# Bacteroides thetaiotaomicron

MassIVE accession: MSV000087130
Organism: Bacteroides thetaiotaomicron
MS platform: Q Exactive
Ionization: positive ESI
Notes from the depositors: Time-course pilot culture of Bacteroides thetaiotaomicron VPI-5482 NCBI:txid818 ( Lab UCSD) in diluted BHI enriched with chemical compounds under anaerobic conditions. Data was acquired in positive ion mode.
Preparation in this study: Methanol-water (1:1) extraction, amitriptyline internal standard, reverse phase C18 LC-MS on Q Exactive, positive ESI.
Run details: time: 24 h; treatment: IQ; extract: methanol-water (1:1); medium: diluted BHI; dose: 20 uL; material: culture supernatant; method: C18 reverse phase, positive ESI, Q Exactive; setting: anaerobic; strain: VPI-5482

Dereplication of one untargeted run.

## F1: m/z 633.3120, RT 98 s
86.0967 100 C5H12N+
187.0719 24 C7H11N2O4+
300.1557 23 C13H22N3O5+
72.0812 18 C4H10N+
229.1191 15
159.0767 10 C6H11N2O3+
217.0826 10 C8H13N2O5+
201.1238 8 C9H17N2O3+
185.1652 7 C10H21N2O+
141.0665 6 C6H9N2O2+
213.1600 5 C11H21N2O2+
102.0550 5 C4H8NO2+
70.0655 4 C4H8N+
399.2253 4 C18H31N4O6+
What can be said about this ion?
C26H45N6O12+; most likely C26H44N6O12 as [M+H]+. No structure assigned. Class: Carboxylic acids and derivatives. Estimated probability 0.99.
Chance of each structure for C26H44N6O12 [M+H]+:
- CCC(C)C(NC(=O)C(CCC(=O)O)NC(=O)CN)C(=O)NC(C(=O)NC(CCC(=O)O)C(=O)NC(CO)C(=O)O)C(C)C (in silico) (0.15)
- none of these (0.85)

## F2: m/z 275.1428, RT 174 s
197.1289 100 C10H17N2O2+ (C2H6OS lost)
79.0216 31 C2H7OS+
70.0656 10 C4H8N+
72.0812 9 C4H10N+
169.1339 7 C9H17N2O+
86.0968 7 C5H12N+
84.0812 5 C5H10N+
Annotation?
C12H23N2O3S+ fits the precursor and fragments; [M+H]+ of C12H22N2O3S. Structure not assigned.

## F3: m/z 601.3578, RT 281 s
70.0655 100 C4H8N+
86.0966 84 C5H12N+
197.1288 38 C10H17N2O2+
102.0552 33 C4H8NO2+
196.1446 29 C10H18N3O+
84.0448 20 C4H6NO+
214.1555 15 C10H20N3O2+
242.1507 15 C11H20N3O3+
72.0812 14 C4H10N+
230.1390 14 C11H20NO4+
86.0605 13 C4H8NO+
225.1237 13 C11H17N2O3+
127.0868 12 C6H11N2O+
224.1401 11 C11H18N3O2+
What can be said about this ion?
C27H49N6O9+; most likely C27H48N6O9 as [M+H]+. No structure assigned. Class: Carboxylic acids and derivatives. Estimated probability 0.92.

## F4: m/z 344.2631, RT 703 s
344.2635 100 C19H38NO2S+ precursor
240.2692 44 C16H34N+
83.0858 24 C6H11+
81.0703 23 C6H9+
87.0265 21 C4H7S+
95.0856 20 C7H11+
69.0704 19 C5H9+
109.1014 17 C8H13+
327.2360 14 C19H35O2S+ (NH3 lost)
298.2579 13
76.0219 12 C2H6NS+
67.0547 11 C5H7+
97.1011 10 C7H13+
57.0705 8 C4H9+
Best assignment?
C19H38NO2S+; most likely C19H37NO2S as [M+H]+. No structure assigned. Class: Carboxylic acids and derivatives. Estimated probability 0.96.
Chance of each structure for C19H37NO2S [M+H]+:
- CCCCCCCCCCCCCCCC1NC(C(=O)O)CS1 (in silico) (0.21)
- none of these (0.79)
